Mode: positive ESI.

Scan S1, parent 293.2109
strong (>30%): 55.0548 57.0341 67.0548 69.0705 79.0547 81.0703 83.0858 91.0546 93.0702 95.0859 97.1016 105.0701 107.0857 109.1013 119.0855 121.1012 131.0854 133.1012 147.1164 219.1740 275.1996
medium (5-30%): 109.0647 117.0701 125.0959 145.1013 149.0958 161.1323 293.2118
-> Formula only (level 4): ion C18H29O3+; adduct uncertain. tR 327 s.
Fragment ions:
m/z 293.2118 precursor
m/z 219.1740 C15H23O+
m/z 161.1323 C12H17+
m/z 149.0958 C10H13O+
m/z 147.1164 C11H15+
m/z 145.1013 C11H13+
m/z 133.1012 C10H13+
m/z 131.0854 C10H11+
m/z 125.0959 C8H13O+
m/z 121.1012 C9H13+
m/z 119.0855 C9H11+
m/z 117.0701 C9H9+
m/z 109.1013 C8H13+
m/z 109.0647 C7H9O+
m/z 107.0857 C8H11+
m/z 105.0701 C8H9+
m/z 97.1016 C7H13+
m/z 95.0859 C7H11+
m/z 93.0702 C7H9+
m/z 91.0546 C7H7+
m/z 83.0858 C6H11+
m/z 81.0703 C6H9+
m/z 79.0547 C6H7+
m/z 69.0705 C5H9+
m/z 67.0548 C5H7+
m/z 57.0341 C3H5O+
m/z 55.0548 C4H7+

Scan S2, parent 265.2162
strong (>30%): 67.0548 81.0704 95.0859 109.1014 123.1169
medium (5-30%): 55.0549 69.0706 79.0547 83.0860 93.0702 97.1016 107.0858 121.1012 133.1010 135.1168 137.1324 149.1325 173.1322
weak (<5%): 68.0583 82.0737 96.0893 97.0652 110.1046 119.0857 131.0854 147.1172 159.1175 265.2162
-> C17H30O3, seen as [M+H-H2O]+: FA 17:2;O. (fatty acid). tR 395 s.
Fragment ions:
m/z 265.2162 precursor
m/z 149.1325 C11H17+
m/z 147.1172 C11H15+
m/z 137.1324 C10H17+
m/z 135.1168 C10H15+
m/z 133.1010 C10H13+
m/z 131.0854 C10H11+
m/z 123.1169 C9H15+
m/z 121.1012 C9H13+
m/z 119.0857 C9H11+
m/z 109.1014 C8H13+
m/z 107.0858 C8H11+
m/z 97.1016 C7H13+
m/z 97.0652 C6H9O+
m/z 95.0859 C7H11+
m/z 93.0702 C7H9+
m/z 83.0860 C6H11+
m/z 81.0704 C6H9+
m/z 79.0547 C6H7+
m/z 69.0706 C5H9+
m/z 67.0548 C5H7+
m/z 55.0549 C4H7+

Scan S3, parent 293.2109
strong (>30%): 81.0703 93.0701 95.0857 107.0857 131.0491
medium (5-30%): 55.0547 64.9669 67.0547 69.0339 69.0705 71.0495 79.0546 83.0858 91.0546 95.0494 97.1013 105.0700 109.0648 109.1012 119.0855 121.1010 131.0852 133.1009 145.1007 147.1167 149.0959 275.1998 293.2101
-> Formula only (level 4): ion C18H29O3+; adduct uncertain. tR 254 s.
Fragment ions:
m/z 293.2101 precursor
m/z 149.0959 C10H13O+
m/z 147.1167 C11H15+
m/z 145.1007 C11H13+
m/z 133.1009 C10H13+
m/z 131.0852 C10H11+
m/z 131.0491 C9H7O+
m/z 121.1010 C9H13+
m/z 119.0855 C9H11+
m/z 109.1012 C8H13+
m/z 109.0648 C7H9O+
m/z 107.0857 C8H11+
m/z 105.0700 C8H9+
m/z 97.1013 C7H13+
m/z 95.0857 C7H11+
m/z 95.0494 C6H7O+
m/z 93.0701 C7H9+
m/z 91.0546 C7H7+
m/z 83.0858 C6H11+
m/z 81.0703 C6H9+
m/z 79.0546 C6H7+
m/z 71.0495 C4H7O+
m/z 69.0705 C5H9+
m/z 69.0339 C4H5O+
m/z 67.0547 C5H7+
m/z 55.0547 C4H7+

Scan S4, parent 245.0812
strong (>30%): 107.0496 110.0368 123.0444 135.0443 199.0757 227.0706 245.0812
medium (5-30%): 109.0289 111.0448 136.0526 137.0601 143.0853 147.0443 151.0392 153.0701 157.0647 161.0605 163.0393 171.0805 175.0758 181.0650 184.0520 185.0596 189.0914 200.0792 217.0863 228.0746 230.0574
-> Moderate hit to piceatannol, c1(O)cc(O)cc(C=Cc2ccc(O)c(O)c2)c1; C14H12O4 as [M+H]+. The formula is firmer than the structure. The isomer Oxyresveratrol (Oc1cc(O)cc(C=Cc2ccc(O)cc2O)c1) fits about as well. Class: Stilbenes. tR 142 s.
Fragment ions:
m/z 245.0812 precursor
m/z 227.0706 C14H11O3+
m/z 217.0863 C13H13O3+
m/z 199.0757 C13H11O2+
m/z 185.0596 C12H9O2+
m/z 181.0650 C13H9O+
m/z 171.0805 C12H11O+
m/z 161.0605 C10H9O2+
m/z 157.0647 C11H9O+
m/z 153.0701 C12H9+
m/z 137.0601 C8H9O2+
m/z 136.0526 C8H8O2+•
m/z 135.0443 C8H7O2+
m/z 123.0444 C7H7O2+
m/z 111.0448 C6H7O2+
m/z 109.0289 C6H5O2+
m/z 107.0496 C7H7O+

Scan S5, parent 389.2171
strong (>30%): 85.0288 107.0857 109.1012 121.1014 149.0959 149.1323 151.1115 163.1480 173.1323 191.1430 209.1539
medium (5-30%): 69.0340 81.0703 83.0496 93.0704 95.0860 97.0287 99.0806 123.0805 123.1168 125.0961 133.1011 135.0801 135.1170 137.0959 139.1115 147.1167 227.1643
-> Level 3: C19H32O8 | [M+H]+ | CC(=O)CCC1=C(C)C(OC2OC(CO)C(O)C(O)C2O)C(O)CC1(C)C or isomer Alternative with the same formula: icariside B5 (CC1=CC(=O)CC(C)(C)C1(O)CCC(C)OC1OC(CO)C(O)C(O)C1O). (Lipids and lipid-like molecules > Prenol lipids). tR 109 s.
Fragment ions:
m/z 227.1643 C13H23O3+
m/z 209.1539 C13H21O2+
m/z 191.1430 C13H19O+
m/z 173.1323 C13H17+
m/z 163.1480 C12H19+
m/z 151.1115 C10H15O+
m/z 149.1323 C11H17+
m/z 149.0959 C10H13O+
m/z 147.1167 C11H15+
m/z 139.1115 C9H15O+
m/z 137.0959 C9H13O+
m/z 135.1170 C10H15+
m/z 135.0801 C9H11O+
m/z 133.1011 C10H13+
m/z 125.0961 C8H13O+
m/z 123.1168 C9H15+
m/z 123.0805 C8H11O+
m/z 121.1014 C9H13+
m/z 109.1012 C8H13+
m/z 107.0857 C8H11+
m/z 99.0806 C6H11O+
m/z 97.0287 C5H5O2+
m/z 95.0860 C7H11+
m/z 93.0704 C7H9+
m/z 85.0288 C4H5O2+
m/z 83.0496 C5H7O+
m/z 81.0703 C6H9+

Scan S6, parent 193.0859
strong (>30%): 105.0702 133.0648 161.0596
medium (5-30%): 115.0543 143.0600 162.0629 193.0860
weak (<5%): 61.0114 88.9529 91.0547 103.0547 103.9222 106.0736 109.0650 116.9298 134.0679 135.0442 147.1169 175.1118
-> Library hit: Sinapyl alcohol; C11H14O4; [M+H-H2O]+; COc1cc(C=CCO)cc(OC)c1O. Regioisomers cannot be ruled out by MS2. Compound class: Phenols. tR 88 s.
Fragment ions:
m/z 193.0860 precursor
m/z 161.0596 C10H9O2+
m/z 135.0442 C8H7O2+
m/z 133.0648 C9H9O+
m/z 115.0543 C9H7+
m/z 109.0650 C7H9O+
m/z 105.0702 C8H9+
m/z 103.0547 C8H7+
m/z 91.0547 C7H7+ benzyl/tropylium

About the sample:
Species: Euphorbiaceae
MS platform: Q-Exactive Plus
Preparation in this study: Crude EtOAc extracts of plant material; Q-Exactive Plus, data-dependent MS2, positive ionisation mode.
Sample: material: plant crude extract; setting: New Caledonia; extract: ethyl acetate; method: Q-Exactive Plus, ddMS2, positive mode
Title: New Caledonian Euphorbiaceae part1
Tags: euphorbiaceae, new-caledonia
Accession: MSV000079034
